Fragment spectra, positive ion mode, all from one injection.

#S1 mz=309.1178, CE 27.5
High:
85.029 [C4H5O2+]
Mid:
57.034 [C3H5O+],71.050 [C4H7O+],72.081,75.045 [C3H7O2+],129.055 [C6H9O3+ loss of C6H12O6],147.044 [C9H7O2+ loss of C3H14O7],147.065 [C6H11O4+ loss of C6H10O5],192.995,220.990,292.064
Low:
55.055 [C4H7+],69.034 [C4H5O+],70.066,83.050 [C5H7O+],97.029 [C5H5O2+],109.029 [C6H5O2+],119.049 [C8H7O+ loss of C4H14O8],127.039 [C6H7O3+ loss of C6H14O6],152.071,177.055 [C10H9O3+ loss of C2H12O6],291.135
Annotation?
The ion is C12H21O9+. Confidence 0.99.
Structure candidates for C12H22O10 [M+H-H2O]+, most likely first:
- Neohesperidose, CC1OC(OC2C(O)OC(CO)C(O)C2O)C(O)C(O)C1O 8%
- Robinose, CC1OC(OCC2OC(O)C(O)C(O)C2O)C(O)C(O)C1O 4%
- CC1OC(OC2OC(CO)C(O)C(O)C2O)C(O)C(O)C1O 4%
- something else 84%

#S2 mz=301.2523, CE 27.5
High:
161.132 [C12H17+ loss of C9H16O],301.252 [precursor]
Mid:
67.055 [C5H7+],79.055 [C6H7+],81.071 [C6H9+],91.055 [C7H7+],93.070 [C7H9+],95.086 [C7H11+],105.070 [C8H9+ loss of C13H24O],107.086 [C8H11+ loss of C13H22O],109.102 [C8H13+ loss of C13H20O],119.086 [C9H11+ loss of C12H22O],121.101 [C9H13+ loss of C12H20O],123.117 [C9H15+ loss of C12H18O],133.101 [C10H13+ loss of C11H20O],135.117 [C10H15+ loss of C11H18O],145.101 [C11H13+ loss of C10H20O],147.117 [C11H15+ loss of C10H18O],173.133 [C13H17+ loss of C8H16O],187.148 [C14H19+ loss of C7H14O],191.143 [C13H19O+ loss of C8H14],283.242 [C21H31+ loss of H2O]
Annotation?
The ion is C21H33O+. Likely class: Steroids and steroid derivatives. Confidence 1.00.

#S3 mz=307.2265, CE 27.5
High:
307.227 [precursor]
Mid:
55.055 [C4H7+],67.055 [C5H7+],69.071 [C5H9+],79.055 [C6H7+],81.071 [C6H9+],91.055 [C7H7+],93.070 [C7H9+],95.086 [C7H11+],105.070 [C8H9+],107.086 [C8H11+],109.065 [C7H9O+ loss of C12H22O2],119.086 [C9H11+ loss of C10H20O3],121.101 [C9H13+ loss of C10H18O3],131.086 [C10H11+ loss of C9H20O3],133.101 [C10H13+ loss of C9H18O3],147.117 [C11H15+ loss of C8H16O3],151.112 [C10H15O+ loss of C9H16O2],275.200 [C18H27O2+ loss of CH4O]
Low:
145.101 [C11H13+ loss of C8H18O3],163.112 [C11H15O+ loss of C8H16O2],257.190 [C18H25O+ loss of CH6O2]
Best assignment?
The ion is C19H31O3+. Confidence 1.00.
Structure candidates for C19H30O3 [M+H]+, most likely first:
- CCC=CCC1C(=O)C=CC1CCCCCCCC(=O)OC 10%
- something else 90%

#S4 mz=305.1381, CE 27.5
High:
83.050 [C5H7O+]
Mid:
55.055 [C4H7+],69.034 [C4H5O+],85.029 [C4H5O2+],259.133 [C16H19O3+ loss of CH2O2],287.127 [C17H19O4+ loss of H2O],305.138 [precursor]
Low:
67.055 [C5H7+],81.070 [C6H9+],93.070 [C7H9+],95.050 [C6H7O+],95.086 [C7H11+],99.044 [C5H7O2+],107.086 [C8H11+ loss of C9H10O5],167.070 [C9H11O3+ loss of C8H10O2],173.060 [C11H9O2+ loss of C6H12O3],205.086 [C12H13O3+ loss of C5H8O2],207.065 [C11H11O4+ loss of C6H10O],221.081 [C12H13O4+ loss of C5H8O],223.096 [C12H15O4+ loss of C5H6O],227.106 [C15H15O2+ loss of C2H6O3],245.118 [C15H17O3+ loss of C2H4O2]
Which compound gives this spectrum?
The ion is C17H21O5+. Confidence 0.99.

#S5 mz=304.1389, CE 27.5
High:
85.029 [C4H5O2+],142.086 [C7H12NO2+ loss of C6H10O5],184.097 [C9H14NO3+ loss of C4H8O4]
Mid:
69.034 [C4H5O+],69.071 [C5H9+],71.086 [C5H11+],97.029 [C5H5O2+],114.091 [C6H12NO+ loss of C7H10O6],127.039 [C6H7O3+ loss of C7H15NO4],208.097 [C11H14NO3+ loss of C2H8O4]
Low:
60.045 [C2H6NO+],81.034 [C5H5O+],86.024 [C3H4NO2+],97.065 [C6H9O+],103.039 [C4H7O3+],109.029 [C6H5O2+ loss of C7H17NO5],145.049 [C6H9O4+ loss of C7H13NO3],250.108 [C13H16NO4+ loss of 3 H2O],304.138 [precursor]
Identity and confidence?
The ion is C13H22NO7+. Confidence 0.98.

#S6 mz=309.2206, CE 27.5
High:
81.071 [C6H9+],93.070 [C7H9+],95.050 [C6H7O+],105.070 [C8H9+],119.086 [C9H11+ loss of C13H18O],121.101 [C9H13+ loss of C13H16O],145.101 [C11H13+ loss of C11H16O],309.220 [precursor]
Mid:
67.055 [C5H7+],79.055 [C6H7+],91.055 [C7H7+],95.086 [C7H11+],97.065 [C6H9O+],107.086 [C8H11+],109.102 [C8H13+],131.086 [C10H11+ loss of C12H18O],133.101 [C10H13+ loss of C12H16O],143.085 [C11H11+ loss of C11H18O],157.101 [C12H13+ loss of C10H16O],159.117 [C12H15+ loss of C10H14O],173.133 [C13H17+ loss of C9H12O],187.148 [C14H19+ loss of C8H10O]
Best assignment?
The ion is C22H29O+. Confidence 0.97.

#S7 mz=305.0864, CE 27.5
High:
85.029 [C4H5O2+]
Mid:
57.034 [C3H5O+],69.034 [C4H5O+],71.013 [C3H3O2+],71.050 [C4H7O+],73.029 [C3H5O2+],75.045 [C3H7O2+],83.050 [C5H7O+],111.044 [C6H7O2+ loss of C6H10O7],129.055 [C6H9O3+ loss of C6H8O6],147.065 [C6H11O4+ loss of C6H6O5],157.050 [C7H9O4+ loss of C5H8O5],201.040 [C8H9O6+ loss of C4H8O3],305.087 [precursor]
Low:
55.055 [C4H7+],95.050 [C6H7O+],97.029 [C5H5O2+],141.018 [C6H5O4+ loss of C6H12O5],183.029 [C8H7O5+ loss of C4H10O4],259.081 [C11H15O7+ loss of CH2O2],269.066 [C12H13O7+ loss of 2 H2O],287.076 [C12H15O8+ loss of H2O]
Annotation?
The ion is C12H17O9+. Confidence 0.99.

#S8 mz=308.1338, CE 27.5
High:
82.066 [C5H8N+],308.135 [precursor]
Mid:
84.081 [C5H10N+],85.029 [C4H5O2+],100.076 [C5H10NO+],146.081 [C6H12NO3+ loss of C6H10O5]
Low:
69.034 [C4H5O+],101.060 [C5H9O2+],127.039 [C6H7O3+ loss of C6H15NO5],128.071 [C6H10NO2+ loss of C6H12O6],128.107 [C7H14NO+ loss of C5H8O7],146.117 [C7H16NO2+ loss of C5H6O6],262.128 [C11H20NO6+ loss of CH2O2]
What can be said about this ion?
C12H22NO8+; most likely C12H21NO8 as [M+H]+. No structure assigned. Confidence 0.96.

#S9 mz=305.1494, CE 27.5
High:
164.071 [C9H10NO2+ loss of C7H11NO2]
Mid:
72.081 [C4H10N+],91.055 [C7H7+],118.065 [C8H8N+ loss of C8H13NO4],120.081 [C8H10N+ loss of C8H11NO4],123.044 [C7H7O2+ loss of C9H14N2O2],146.060 [C9H8NO+ loss of C7H13NO3],147.044 [C9H7O2+ loss of C7H14N2O2],148.075 [C9H10NO+ loss of C7H11NO3],149.023 [C8H5O3+ loss of C8H16N2O],153.018 [C7H5O4+ loss of C9H16N2],231.065 [C13H11O4+ loss of C3H10N2],242.117 [C15H16NO2+ loss of CH5NO2],243.149 [C15H19N2O+ loss of CH2O3],259.060,270.112 [C16H16NO3+ loss of H2O + NH3],287.139 [C16H19N2O3+ loss of H2O],305.147 [precursor]
Low:
116.050 [C8H6N+ loss of C8H15NO4],147.068,269.128 [C16H17N2O2+ loss of 2 H2O],287.055
Best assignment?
The ion is C16H21N2O4+. Confidence 0.99.

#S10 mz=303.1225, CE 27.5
High:
123.044 [C7H7O2+ loss of C10H12O3],149.060 [C9H9O2+ loss of C8H10O3],285.112 [C17H17O4+ loss of H2O]
Mid:
163.075 [C10H11O2+ loss of C7H8O3],167.070 [C9H11O3+ loss of C8H8O2]
Low:
68.998 [C3HO2+],81.070 [C6H9+],93.070 [C7H9+],95.050 [C6H7O+],121.065 [C8H9O+ loss of C9H10O4],175.075 [C11H11O2+ loss of C6H8O3]
Which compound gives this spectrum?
The ion is C17H19O5+. Confidence 1.00.

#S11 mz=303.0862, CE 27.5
High:
219.065 [C12H11O4+ loss of C4H4O2]
Mid:
97.029 [C5H5O2+],303.086 [precursor]
Low:
137.060 [C8H9O2+ loss of C8H6O4],166.050,173.060 [C11H9O2+ loss of C5H6O4],176.047,191.070 [C11H11O3+ loss of C5H4O3],201.054 [C12H9O3+ loss of C4H6O3],204.042
What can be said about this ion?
The ion is C16H15O6+. Confidence 1.00.

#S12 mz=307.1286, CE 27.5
High:
177.055 [C10H9O3+ loss of C5H10N2O2],307.129 [precursor]
Mid:
145.028 [C9H5O2+ loss of C6H14N2O3],178.086 [C10H12NO2+ loss of C5H7NO3],247.108 [C13H15N2O3+ loss of C2H4O2],265.118 [C13H17N2O4+ loss of C2H2O],289.118 [C15H17N2O4+ loss of H2O]
Low:
70.066 [C4H8N+],72.082 [C4H10N+],85.029 [C4H5O2+],107.086 [C8H11+],114.103,117.034 [C8H5O+ loss of C7H14N2O4],119.086 [C9H11+ loss of C6H8N2O5],121.101 [C9H13+ loss of C6H6N2O5],133.101 [C10H13+ loss of C5H6N2O5],189.018,202.086 [C12H12NO2+ loss of C3H7NO3],207.029 [C10H7O5+ loss of C5H12N2],219.113 [C12H15N2O2+ loss of C3H4O3],229.097 [C13H13N2O2+ loss of C2H6O3],289.179
Identity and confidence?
Ion formula probably C15H19N2O5+. Confidence 0.87.

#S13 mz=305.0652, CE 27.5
High:
151.039 [C8H7O3+ loss of C7H6O4],305.065 [precursor]
Mid:
109.029 [C6H5O2+ loss of C9H8O5],123.044 [C7H7O2+ loss of C8H6O5],127.039 [C6H7O3+ loss of C9H6O4],139.039 [C7H7O3+ loss of C8H6O4],153.018 [C7H5O4+ loss of C8H8O3],155.034 [C7H7O4+ loss of C8H6O3],179.034 [C9H7O4+ loss of C6H6O3],287.055 [C15H11O6+ loss of H2O]
Low:
68.998 [C3HO2+],81.034 [C5H5O+],95.050 [C6H7O+],133.028 [C8H5O2+ loss of C7H8O5],153.054 [C8H9O3+ loss of C7H4O4],175.039 [C10H7O3+ loss of C5H6O4],185.059 [C12H9O2+ loss of C3H4O5],203.034 [C11H7O4+ loss of C4H6O3],213.055 [C13H9O3+ loss of C2H4O4],231.065 [C13H11O4+ loss of C2H2O3],241.050 [C14H9O4+ loss of CH2O2 + H2O],277.070 [C14H13O6+ loss of CO]
Best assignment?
The ion is C15H13O7+. Confidence 1.00.

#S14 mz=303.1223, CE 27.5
High:
167.070 [C9H11O3+ loss of C8H8O2]
Mid:
123.044 [C7H7O2+ loss of C10H12O3],137.060 [C8H9O2+ loss of C9H10O3],181.086 [C10H13O3+ loss of C7H6O2],303.122 [precursor]
Low:
91.055 [C7H7+],108.057,109.065 [C7H9O+ loss of C10H10O4],139.075 [C8H11O2+ loss of C9H8O3],149.060 [C9H9O2+ loss of C8H10O3],153.091 [C9H13O2+ loss of C8H6O3],193.086 [C11H13O3+ loss of C6H6O2]
Annotation?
C17H19O5+; most likely C17H18O5 as [M+H]+. No structure assigned. Likely class: Isoflavonoids. Confidence 0.94.
Structure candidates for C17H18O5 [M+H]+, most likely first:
- COc1ccc(C2COc3cc(O)ccc3C2)c(OC)c1O 35%
- 3-(2-Hydroxy-3,4-dimethoxyphenyl)-7-chromanol, COc1ccc(C2COc3cc(O)ccc3C2)c(O)c1OC 14%
- Sphaerosin, COc1c(O)ccc(C2COc3cc(O)ccc3C2)c1OC 7%
- COc1cc(C2COc3cc(O)ccc3C2)cc(O)c1OC 5%
- COc1cc(OC)c(C2COc3cc(O)ccc3C2)cc1O (in silico) 3%
- something else 36%

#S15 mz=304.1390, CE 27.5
High:
85.029 [C4H5O2+],142.086 [C7H12NO2+ loss of C6H10O5],184.097 [C9H14NO3+ loss of C4H8O4]
Mid:
69.034 [C4H5O+],69.071 [C5H9+],71.086 [C5H11+],97.029 [C5H5O2+],114.092 [C6H12NO+ loss of C7H10O6],127.039 [C6H7O3+ loss of C7H15NO4],208.097 [C11H14NO3+ loss of C2H8O4]
Low:
60.045 [C2H6NO+],81.034 [C5H5O+],86.024 [C3H4NO2+],97.065 [C6H9O+],103.039 [C4H7O3+],109.029 [C6H5O2+ loss of C7H17NO5],145.049 [C6H9O4+ loss of C7H13NO3],223.075,250.107 [C13H16NO4+ loss of 3 H2O],304.139 [precursor]
Annotation?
The ion is C13H22NO7+. Confidence 0.98.

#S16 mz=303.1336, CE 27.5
High:
162.055 [C9H8NO2+ loss of C7H11NO2]
Mid:
120.044 [C7H6NO+ loss of C9H13NO3],142.086 [C7H12NO2+ loss of C9H7NO2],303.133 [precursor]
Low:
110.060 [C6H8NO+ loss of C10H11NO3],140.070 [C7H10NO2+ loss of C9H9NO2],141.079,261.123 [C14H17N2O3+ loss of C2H2O],279.134
Annotation?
The ion is C16H19N2O4+. Confidence 0.99.

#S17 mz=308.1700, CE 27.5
High:
308.170 [precursor]
Mid:
55.055 [C4H7+],84.081 [C5H10N+],85.029 [C4H5O2+],101.060 [C5H9O2+],128.107 [C7H14NO+ loss of C6H12O6],146.117 [C7H16NO2+ loss of C6H10O5],290.160 [C13H24NO6+ loss of H2O]
Low:
59.050 [C3H7O+],69.034 [C4H5O+],81.034 [C5H5O+],82.066 [C5H8N+],83.050 [C5H7O+],87.045 [C4H7O2+],97.029 [C5H5O2+],98.976,100.076 [C5H10NO+],100.112 [C6H14N+],127.039 [C6H7O3+ loss of C7H19NO4],146.082 [C6H12NO3+ loss of C7H14O4],248.149 [C11H22NO5+ loss of C2H4O2],272.149 [C13H22NO5+ loss of 2 H2O]
Identity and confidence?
The ion is C13H26NO7+. Confidence 0.98.

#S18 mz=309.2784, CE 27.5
High:
69.071 [C5H9+],81.070 [C6H9+],95.086 [C7H11+],109.101 [C8H13+],309.278 [precursor]
Mid:
55.055 [C4H7+],67.055 [C5H7+],79.055 [C6H7+],83.086 [C6H11+],85.065 [C5H9O+],93.070 [C7H9+],97.102 [C7H13+],105.070 [C8H9+],107.086 [C8H11+],119.086 [C9H11+ loss of C11H26O2],121.101 [C9H13+ loss of C11H24O2],123.117 [C9H15+ loss of C11H22O2],135.117 [C10H15+ loss of C10H22O2],137.132 [C10H17+ loss of C10H20O2],149.132 [C11H17+ loss of C9H20O2],163.148 [C12H19+ loss of C8H18O2],291.268 [C20H35O+ loss of H2O]
What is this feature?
The ion is C20H37O2+. Likely class: Fatty Acyls. Confidence 1.00.

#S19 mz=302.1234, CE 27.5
High:
70.066 [C4H8N+],112.076 [C6H10NO+ loss of C7H10O6]
Mid:
140.071 [C7H10NO2+ loss of C6H10O5],158.081 [C7H12NO3+ loss of C6H8O4]
Low:
97.029 [C5H5O2+],123.044 [C7H7O2+ loss of C6H13NO5],127.039 [C6H7O3+ loss of C7H13NO4],219.065 [C12H11O4+ loss of CH9NO3]
Annotation?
The ion is C13H20NO7+. Confidence 1.00.

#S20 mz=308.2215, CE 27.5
High:
137.060 [C8H9O2+ loss of C10H21NO]
Low:
122.036
Best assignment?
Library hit: Dihydrocapsaicin; C18H29NO3; [M+H]+; COc1cc(CNC(=O)CCCCCCC(C)C)ccc1O. The isomer n-vanillyldecanamide (CCCCCCCCCC(=O)NCc1ccc(O)c(OC)c1) fits about as well.

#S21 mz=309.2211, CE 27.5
High:
93.070 [C7H9+],95.050 [C6H7O+],105.070 [C8H9+],119.086 [C9H11+ loss of C13H18O],121.101 [C9H13+ loss of C13H16O],309.221 [precursor]
Mid:
67.055 [C5H7+],69.071 [C5H9+],79.055 [C6H7+],81.071 [C6H9+],91.055 [C7H7+],95.086 [C7H11+],107.086 [C8H11+],109.102 [C8H13+],131.086 [C10H11+ loss of C12H18O],133.101 [C10H13+ loss of C12H16O],143.085 [C11H11+ loss of C11H18O],145.101 [C11H13+ loss of C11H16O],157.101 [C12H13+ loss of C10H16O],159.117 [C12H15+ loss of C10H14O],171.117 [C13H15+ loss of C9H14O],187.148 [C14H19+ loss of C8H10O]
Best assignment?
The ion is C22H29O+. Confidence 0.97.

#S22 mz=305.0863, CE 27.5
High:
85.029 [C4H5O2+]
Mid:
57.034 [C3H5O+],69.034 [C4H5O+],71.013 [C3H3O2+],71.050 [C4H7O+],73.029 [C3H5O2+],83.050 [C5H7O+],95.050 [C6H7O+],111.044 [C6H7O2+ loss of C6H10O7],129.055 [C6H9O3+ loss of C6H8O6],147.065 [C6H11O4+ loss of C6H6O5],157.049 [C7H9O4+ loss of C5H8O5],201.039 [C8H9O6+ loss of C4H8O3],305.085 [precursor]
Low:
55.055 [C4H7+],67.055 [C5H7+],75.045 [C3H7O2+],97.029 [C5H5O2+],183.029 [C8H7O5+ loss of C4H10O4],187.024 [C7H7O6+ loss of C5H10O3],269.066 [C12H13O7+ loss of 2 H2O],287.075 [C12H15O8+ loss of H2O]
What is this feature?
The ion is C12H17O9+. Confidence 0.99.

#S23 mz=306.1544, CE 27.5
High:
98.097 [C6H12N+],144.102 [C7H14NO2+ loss of C6H10O5],306.155 [precursor]
Mid:
85.029 [C4H5O2+],187.080
Low:
69.034 [C4H5O+],70.066 [C4H8N+],84.081 [C5H10N+],114.055 [C5H8NO2+ loss of C8H16O5],115.059,144.040,186.076 [C8H12NO4+ loss of C5H12O3],288.128
Best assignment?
C13H24NO7+; most likely C13H23NO7 as [M+H]+. No structure assigned. Confidence 0.78.

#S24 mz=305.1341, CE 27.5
High:
114.055 [C5H8NO2+ (piece *CN1CCC1C(=O)O)],186.076 [C8H12NO4+ (piece *C(CCN1CCC1C(=O)O)C(=O)O)],287.123 [C12H19N2O6+ loss of H2O]
Mid:
70.066 [C4H8N+],86.061 [C4H8NO+],142.086 [C7H12NO2+ loss of C5H9NO5],158.081 [C7H12NO3+ loss of C5H9NO4],204.087 [C8H14NO5+ (piece *CCC(NCCC(O)C(=O)O)C(=O)O)],305.134 [precursor]
Low:
56.050,85.029,88.040 [C3H6NO2+],103.039 [C4H7O3+ (piece *CCC(O)C(=O)O)],114.091,130.050 [C5H8NO3+ loss of C7H13NO4],140.071 [C7H10NO2+ loss of C5H11NO5],143.081,146.081 [C6H12NO3+ loss of C6H9NO4],160.097 [C7H14NO3+ loss of C5H7NO4],169.097 [C8H13N2O2+ loss of C4H8O5],197.091,241.118 [C11H17N2O4+ loss of CH2O2 + H2O]
What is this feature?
Neutral formula C12H20N2O7 ([M+H]+); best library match Deoxymugineic acid (DMA), SMILES O=C(O)C(O)CCNC(CCN1CCC1C(=O)O)C(=O)O. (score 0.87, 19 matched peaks).

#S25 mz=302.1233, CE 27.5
High:
140.071 [C7H10NO2+ loss of C6H10O5],182.081 [C9H12NO3+ loss of C4H8O4]
Mid:
67.055 [C5H7+],69.034 [C4H5O+],69.071 [C5H9+],85.029 [C4H5O2+],95.050 [C6H7O+],97.029 [C5H5O2+],112.076 [C6H10NO+ loss of C7H10O6],206.081 [C11H12NO3+ loss of C2H8O4]
Low:
72.082 [C4H10N+],81.034 [C5H5O+],109.029 [C6H5O2+ loss of C7H15NO5],127.039 [C6H7O3+ loss of C7H13NO4],154.086 [C8H12NO2+ loss of C5H8O5],248.092 [C13H14NO4+ loss of 3 H2O]
Identity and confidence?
The ion is C13H20NO7+. Confidence 1.00.

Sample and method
Source given for the study: Ormosia hosiei
Mass spectrometer: Q Exactive
Data set: Reference metabolome of Ormosia hosiei, several tissues, redundant spectra removed
